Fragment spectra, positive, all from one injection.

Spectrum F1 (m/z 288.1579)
[135.0420:100] = C8H7O2+ methylenedioxybenzyl or methoxybenzoyl
[136.0456:7]
[138.0892:26] = C8H12NO+ (*C=CC(=O)N1CCCCC1)
[288.1580:27] = C17H22NO3+ (precursor)
ID: Putatively Piperanine (C17H21NO3, [M+H]+): O=C(C=CCCc1ccc2c(c1)OCO2)N1CCCCC1. Observed at 4.7 min.

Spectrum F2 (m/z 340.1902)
[81.0687:10] = C6H9+
[84.0782:9]
[95.0836:9] = C7H11+
[103.0522:19] = C8H7+
[105.0686:12] = C8H9+
[107.0830:8] = C8H11+
[112.0737:76] = C6H10NO+
[119.0836:13] = C9H11+
[121.0992:8] = C9H13+
[131.0473:100] = C9H7O+
[132.0510:9]
[133.0997:15] = C10H13+
[135.0430:8] = C8H7O2+
[135.1142:8] = C10H15+
[138.0895:22] = C8H12NO+
[161.0584:40] = C10H9O2+
[161.1303:13] = C12H17+
[164.1058:24] = C10H14NO+
[178.1197:9] = C11H16NO+
[179.1283:58]
[189.1637:10]
[340.1894:23] = C21H26NO3+ (precursor)
ID: Composition C21H26NO3+; not identified further. Confidence 0.98. Observed at 5.5 min.

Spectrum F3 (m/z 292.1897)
[67.0530:8] = C5H7+
[81.0685:8] = C6H9+
[91.0534:8] = C7H7+
[107.0481:8] = C7H7O+
[108.0794:16] = C7H10N+
[117.0325:7] = C8H5O+
[121.0649:12]
[121.1007:6] = C9H13+
[123.0427:100] = C7H7O2+
[124.0457:10]
[133.0980:6]
[135.1152:17] = C10H15+
[137.0587:42] = C8H9O2+
[143.0464:6] = C10H7O+
[145.0262:22] = C9H5O2+
[145.0644:6] = C10H9O+
[149.0569:9] = C9H9O2+
[161.1331:6]
[166.0830:14]
[168.0995:25] = C9H14NO2+
[177.0547:30]
[242.2462:21]
ID: Composition C17H26NO3+; not identified further. Confidence 0.99. Observed at 4.5 min.
Structure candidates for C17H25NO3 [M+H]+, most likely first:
- N-[(3,4-dihydroxyphenyl)methyl]-8-methylnon-6-enamide, CC(C)C=CCCCCC(=O)NCc1ccc(O)c(O)c1 (0.27)
- C=CCCCCCCCC(=O)NCc1ccc(O)c(O)c1 (in silico) (0.04)
- something else (0.69)

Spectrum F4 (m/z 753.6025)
[135.1148:7] = C10H15+
[149.1305:12] = C11H17+
[163.1463:9] = C12H19+
[177.1620:7] = C13H21+
[181.1204:5] = C11H17O2+
[195.1360:11] = C12H19O2+
[209.1516:7] = C13H21O2+
[245.2254:4] = C18H29+
[249.1834:9] = C16H25O2+
[263.1991:8] = C17H27O2+
[323.2722:10] = C24H35+
[341.2826:16] = C24H37O+
[342.2859:4]
[359.2936:100] = C24H39O2+
[360.2968:28]
ID: Composition C48H81O6+; not identified further. Class: Steroids and steroid derivatives. Confidence 1.00. Observed at 5.8 min.

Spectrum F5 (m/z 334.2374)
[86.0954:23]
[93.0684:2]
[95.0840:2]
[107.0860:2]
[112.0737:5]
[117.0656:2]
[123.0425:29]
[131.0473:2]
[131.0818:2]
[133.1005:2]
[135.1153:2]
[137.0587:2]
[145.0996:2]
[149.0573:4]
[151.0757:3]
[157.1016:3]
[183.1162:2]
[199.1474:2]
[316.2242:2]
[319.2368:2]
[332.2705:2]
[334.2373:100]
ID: No annotation. Observed at 4.9 min.

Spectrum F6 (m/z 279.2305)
[67.0529:33] = C5H7+
[79.0529:23] = C6H7+
[81.0689:86] = C6H9+
[82.0729:14]
[83.0826:8]
[91.0535:14] = C7H7+
[93.0686:20] = C7H9+
[95.0836:100] = C7H11+
[105.0675:8] = C8H9+
[107.0836:18] = C8H11+
[109.0993:68] = C8H13+
[110.1012:10]
[119.0824:13]
[121.0986:16] = C9H13+
[123.1146:35] = C9H15+
[131.0853:10] = C10H11+
[133.0993:16] = C10H13+
[135.1143:13] = C10H15+
[145.0994:8] = C11H13+
[147.1152:10] = C11H15+
[159.1172:10]
[175.1458:7]
ID: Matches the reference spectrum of FA 18:3: C18H30O2, ion [M+H]+. Observed at 5.4 min.

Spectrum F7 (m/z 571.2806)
[201.0529:23] = C12H9O3+
[286.1425:100] = C17H20NO3+
[287.1461:19]
ID: Composition C34H39N2O6+; not identified further. Confidence 1.00. Observed at 4.7 min.

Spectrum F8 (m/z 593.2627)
[180.1001:100] = C10H14NO2+
[181.1035:7]
[303.1692:7]
[305.1848:6]
[308.1250:74]
[309.1285:14]
[310.1389:6]
[326.1354:9]
ID: Composition C34H38N2NaO6+; not identified further. This ion alone may not settle the call. Confidence 0.97. Observed at 4.7 min.

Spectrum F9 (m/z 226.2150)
[72.0436:17] = C3H6NO+
[72.0794:7] = C4H10N+
[91.0527:4] = C7H7+
[107.0821:4]
[153.1245:4] = C10H17O+ loss of C4H11N
[170.1517:100] = C10H20NO+ loss of C4H8
[171.1536:11]
[224.1991:6]
[226.2157:69] = C14H28NO+ (precursor)
ID: Likely formula C14H27NO ([M+H]+, ion C14H28NO+). Confidence 0.94. Observed at 5.5 min.

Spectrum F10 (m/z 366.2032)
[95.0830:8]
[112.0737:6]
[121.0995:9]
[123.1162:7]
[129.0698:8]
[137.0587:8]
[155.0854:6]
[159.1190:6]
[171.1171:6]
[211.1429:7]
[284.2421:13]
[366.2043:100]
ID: Not annotated. Observed at 5.8 min.

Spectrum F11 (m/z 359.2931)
[81.0678:17] = C6H9+
[95.0839:35] = C7H11+
[107.0830:33] = C8H11+
[109.0990:31] = C8H13+
[119.0823:16]
[121.0998:46] = C9H13+
[133.0995:27] = C10H13+
[135.0416:100] = C8H7O2+
[135.1146:81] = C10H15+
[136.0466:15]
[147.1153:33] = C11H15+
[149.1302:56] = C11H17+
[159.1138:17] = C12H15+
[161.1313:22] = C12H17+
[163.1474:33] = C12H19+
[175.1459:18] = C13H19+
[177.1250:16] = C12H17O+
[177.1602:17]
[189.1617:20] = C14H21+
[195.1368:18] = C12H19O2+
[357.2787:25]
[359.2933:36] = C24H39O2+ (precursor)
ID: Composition C24H39O2+; not identified further. Confidence 1.00. Observed at 5.9 min.

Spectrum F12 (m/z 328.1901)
[103.0525:30] = C8H7+
[131.0470:100] = C9H7O+
[132.0512:9]
[152.1053:4] = C9H14NO+
[161.0581:21] = C10H9O2+
[167.1275:7]
ID: Composition C20H26NO3+; not identified further. Class: Benzodioxoles. Confidence 1.00. Observed at 5.3 min.

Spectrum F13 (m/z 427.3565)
[95.0833:48] = C7H11+
[105.0677:41] = C8H9+
[107.0834:44] = C8H11+
[109.0996:57] = C8H13+
[119.0836:55] = C9H11+
[121.0992:63] = C9H13+
[133.0994:80] = C10H13+
[135.1142:48] = C10H15+
[145.0994:52] = C11H13+
[147.1146:77] = C11H15+
[149.0942:39] = C10H13O+
[149.1306:42] = C11H17+
[159.1149:82] = C12H15+
[161.1305:87] = C12H17+
[173.1311:51] = C13H17+
[175.1463:87] = C13H19+
[177.1622:37] = C13H21+
[187.1470:41] = C14H19+
[189.1614:100] = C14H21+
[201.1615:73] = C15H21+
[205.1574:67]
[215.1772:45] = C16H23+
ID: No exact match. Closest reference: 3-Hydroxy-11-ursen-28,13-olide, CC1CCC23CCC4(C)C5(C)CCC6C(C)(C)C(O)CCC6(C)C5C=CC4(OC2=O)C3C1C ([M+H]+ 455.3520), shifted by -27.9949 (-CO). (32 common, 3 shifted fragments) Likely C29H46O2, observed as [M+H]+. The scaffold is a hypothesis. Observed at 5.6 min.

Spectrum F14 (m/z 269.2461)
[67.0535:21] = C5H7+
[69.0340:7] = C4H5O+
[79.0537:41] = C6H7+
[81.0684:59] = C6H9+
[87.0422:18] = C4H7O2+
[91.0532:6] = C7H7+
[93.0683:51] = C7H9+
[95.0839:100] = C7H11+
[96.0882:10]
[97.1014:10] = C7H13+
[98.9827:17]
[105.0683:8] = C8H9+
[107.0840:45] = C8H11+
[109.0990:42] = C8H13+
[110.1027:7]
[121.0995:53] = C9H13+
[123.1162:8] = C9H15+
[135.1144:45] = C10H15+
[137.1325:7]
[149.1321:18]
[159.1143:6]
[233.2272:7]
ID: Composition C17H33O2+; not identified further. Confidence 1.00. Observed at 5.4 min.

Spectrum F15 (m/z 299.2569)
[67.0531:15] = C5H7+
[69.0689:12] = C5H9+
[71.0843:40] = C5H11+
[79.0530:28] = C6H7+
[81.0684:83] = C6H9+
[83.0835:30] = C6H11+
[91.0524:13] = C7H7+
[95.0839:81] = C7H11+
[97.0626:10] = C6H9O+
[97.0996:17] = C7H13+
[105.0682:14] = C8H9+
[107.0838:41] = C8H11+
[109.0991:52] = C8H13+
[119.0838:15] = C9H11+
[121.0995:13] = C9H13+
[123.1147:58] = C9H15+
[133.0991:26] = C10H13+
[141.1252:100] = C9H17O+
[147.1146:20] = C11H15+
[161.1307:14] = C12H17+
[169.1570:14] = C11H21O+
[253.2516:11] = C17H33O+ loss of CH2O2
ID: Composition C18H35O3+; not identified further. Confidence 1.00. Observed at 6.1 min.

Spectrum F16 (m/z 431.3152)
[109.0996:8] = C8H13+
[121.0989:13] = C9H13+
[133.0996:12] = C10H13+
[145.0992:9] = C11H13+
[147.1140:22] = C11H15+
[149.0936:10] = C10H13O+
[157.0996:24] = C12H13+
[159.1147:23] = C12H15+
[161.1306:16] = C12H17+
[171.1140:8] = C13H15+
[173.1306:10] = C13H17+
[175.1097:11] = C12H15O+
[253.1933:82] = C19H25+
[254.1962:16]
[255.2083:66] = C19H27+
[256.2137:10]
[271.2041:100] = C19H27O+
[272.2090:21]
[273.2200:51] = C19H29O+
[274.2231:9]
[413.3042:16]
[415.3206:13]
ID: Composition C27H43O4+; not identified further. Confidence 1.00. Observed at 5.7 min.

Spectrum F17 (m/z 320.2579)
[81.0693:7] = C6H9+
[95.0852:10] = C7H11+
[101.0566:7]
[107.0719:7]
[119.0818:11]
[121.0967:6]
[133.0976:7]
[135.1141:6] = C10H15+
[136.1088:14]
[145.0990:5] = C11H13+
[159.1148:5] = C12H15+
[194.1151:11] = C11H16NO2+
[196.1301:9] = C11H18NO2+
[197.1339:6]
[215.1094:6]
[219.1681:6]
[220.2051:100] = C15H26N+
[221.2086:18]
[222.1842:5] = C14H24NO+ loss of C6H10O
[243.1456:5]
[258.1687:12]
[320.2564:96] = C20H34NO2+ (precursor)
ID: Composition C20H34NO2+; not identified further. Confidence 1.00. Observed at 4.3 min.

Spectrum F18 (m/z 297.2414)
[79.0525:40] = C6H7+
[81.0688:67] = C6H9+
[83.0472:21] = C5H7O+
[83.0833:27] = C6H11+
[91.0525:38] = C7H7+
[93.0681:100] = C7H9+
[95.0832:84] = C7H11+
[97.0621:24]
[97.1005:29] = C7H13+
[105.0682:24] = C8H9+
[107.0840:50] = C8H11+
[109.0992:39] = C8H13+
[121.0988:40] = C9H13+
[133.0970:31]
[135.1150:49] = C10H15+
[139.1094:96] = C9H15O+
[147.1140:35] = C11H15+
[149.1304:41] = C11H17+
[151.1107:25] = C10H15O+
[153.1250:22] = C10H17O+
[167.1414:32] = C11H19O+
[279.2339:22]
ID: Composition C18H33O3+; not identified further. Confidence 1.00. Observed at 5.9 min.

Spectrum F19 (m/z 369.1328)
[105.0687:9] = C8H9+
[117.0317:15] = C8H5O+
[133.0990:10] = C10H13+
[136.0491:8]
[145.0260:58] = C9H5O2+
[145.0992:28] = C11H13+
[146.0308:9]
[149.0571:12] = C9H9O2+
[149.1296:8]
[159.1168:8]
[161.0576:20] = C10H9O2+
[177.0522:100] = C10H9O3+
[178.0560:11]
[199.1463:9]
[201.1625:8]
[213.1618:8]
[215.1772:7]
[253.0860:15]
[285.1105:20] = C17H17O4+ loss of C4H4O2
[309.2576:28]
[337.2531:8]
[355.2632:10]
ID: curcumin, COc1cc(C=CC(=O)CC(=O)C=Cc2ccc(O)c(OC)c2)ccc1O or a close isomer (C21H20O6, [M+H]+). Confidence 0.93. Observed at 4.8 min.
Structure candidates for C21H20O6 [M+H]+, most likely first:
- curcumin, COc1cc(C=CC(=O)CC(=O)C=Cc2ccc(O)c(OC)c2)ccc1O (0.34)
- COc1ccc(C=CC(=O)CC(=O)C=Cc2cccc(O)c2OC)cc1O (0.23)
- COc1ccc(C=CC(=O)CC(=O)C=Cc2ccc(O)c(OC)c2)cc1O (0.05)
- something else (0.38)

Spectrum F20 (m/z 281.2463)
[67.0527:19] = C5H7+
[69.0691:30] = C5H9+
[71.0847:23] = C5H11+
[79.0531:43] = C6H7+
[81.0686:100] = C6H9+
[83.0842:56] = C6H11+
[93.0684:68] = C7H9+
[95.0836:84] = C7H11+
[97.0631:46] = C6H9O+
[97.0989:46] = C7H13+
[107.0835:77] = C8H11+
[109.0998:41] = C8H13+
[111.0775:18]
[119.0833:20] = C9H11+
[121.0991:62] = C9H13+
[123.1152:26] = C9H15+
[125.0945:18] = C8H13O+
[135.1156:62] = C10H15+
[141.1260:19] = C9H17O+
[149.0202:22]
[149.1304:39] = C11H17+
[163.1461:19] = C12H19+
ID: Composition C18H33O2+; not identified further. Confidence 0.99. Observed at 6.1 min.

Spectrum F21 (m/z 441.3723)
[95.0837:88] = C7H11+
[107.0833:60] = C8H11+
[109.0994:53] = C8H13+
[119.0836:51] = C9H11+
[121.0987:66] = C9H13+
[123.1148:53] = C9H15+
[133.0992:68] = C10H13+
[135.1148:75] = C10H15+
[147.1155:47] = C11H15+
[149.1302:67] = C11H17+
[159.1154:40] = C12H15+
[161.1299:89] = C12H17+
[163.1462:100] = C12H19+
[165.0891:75]
[175.1462:73] = C13H19+
[177.1618:38] = C13H21+
[189.1630:53] = C14H21+
[201.1622:47] = C15H21+
[203.1775:89] = C15H23+
[215.1771:71] = C16H23+
[229.1928:81] = C17H25+
[423.3609:46] = C30H47O+ loss of H2O
ID: [M+H]+ of Soyaspongenol C (C30H48O2); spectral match. CC1(C)C=CC2(C)CCC3(C)C(=CCC4C5(C)CCC(O)C(C)(CO)C5CCC43C)C2C1. Observed at 6.1 min.

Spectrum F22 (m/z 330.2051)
[98.0581:8] = C5H8NO+
[103.0526:4] = C8H7+
[131.0466:15] = C9H7O+
[135.0418:100] = C8H7O2+
[136.0458:9]
[330.2058:15] = C20H28NO3+ (precursor)
ID: Composition C20H28NO3+; not identified further. Confidence 1.00. Observed at 5.4 min.

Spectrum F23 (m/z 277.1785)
[115.0514:10]
[117.0679:33] = C9H9+
[137.0573:23] = C8H9O2+
[143.0477:10] = C10H7O+
[145.0629:100] = C10H9O+
[146.0668:6]
[162.0656:26]
[163.0704:4]
[175.0724:6] = C11H11O2+
[177.0889:57] = C11H13O2+
[178.0922:5]
[275.2764:4]
ID: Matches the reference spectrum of 6-Gingerol. Formula C17H26O4, ion [M+H-H2O]+, structure CCCCCC(O)CC(=O)CCc1ccc(O)c(OC)c1. Observed at 4.5 min.

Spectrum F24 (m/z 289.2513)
[81.0693:64] = C6H9+
[93.0683:50] = C7H9+
[95.0836:86] = C7H11+
[105.0684:58] = C8H9+
[107.0836:92] = C8H11+
[109.0993:62] = C8H13+
[119.0832:58] = C9H11+
[121.0991:100] = C9H13+
[123.1145:44] = C9H15+
[133.0992:55] = C10H13+
[135.1145:65] = C10H15+
[147.1141:59] = C11H15+
[149.1299:94] = C11H17+
[159.1164:32] = C12H15+
[161.1302:62] = C12H17+
[163.1462:51] = C12H19+
[175.1461:43] = C13H19+
[187.1450:29] = C14H19+
[215.1774:39] = C16H23+ loss of C4H10O
[231.2095:33] = C17H27+ loss of C3H6O
[271.2396:36] = C20H31+ loss of H2O
[289.2499:31] = C20H33O+ (precursor)
ID: Composition C20H33O+; not identified further. Confidence 1.00. Observed at 5.6 min.

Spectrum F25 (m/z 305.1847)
[108.0778:5]
[120.0779:11]
[121.0841:6] = C5H13O3+
[121.0991:6] = C9H13+
[122.0956:8] = C8H12N+
[124.0731:9] = C7H10NO+
[134.0930:5]
[138.0897:11] = C8H12NO+
[148.0748:6] = C9H10NO+
[149.0932:22] = C10H13O+
[166.0844:5] = C9H12NO2+
[180.1002:100] = C10H14NO2+
[181.1027:12]
[182.1153:8] = C10H16NO2+
[215.1150:16] = C13H15N2O+ loss of C4H10O2
[226.1197:7] = C15H16NO+ loss of C2H9NO2
[228.1217:9]
[229.1321:11] = C14H17N2O+ loss of C3H8O2
[230.1391:13]
[243.1485:70] = C15H19N2O+ loss of C2H6O2
[244.1501:11]
[303.1703:17]
ID: Likely formula C17H24N2O3 ([M+H]+, ion C17H25N2O3+). Confidence 0.95. Observed at 4.4 min.

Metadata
Source: Homo sapiens
Acquired on: maXis
Method: positive polarity, maXis Q-TOF
Material: homogenized human fecal material
Project: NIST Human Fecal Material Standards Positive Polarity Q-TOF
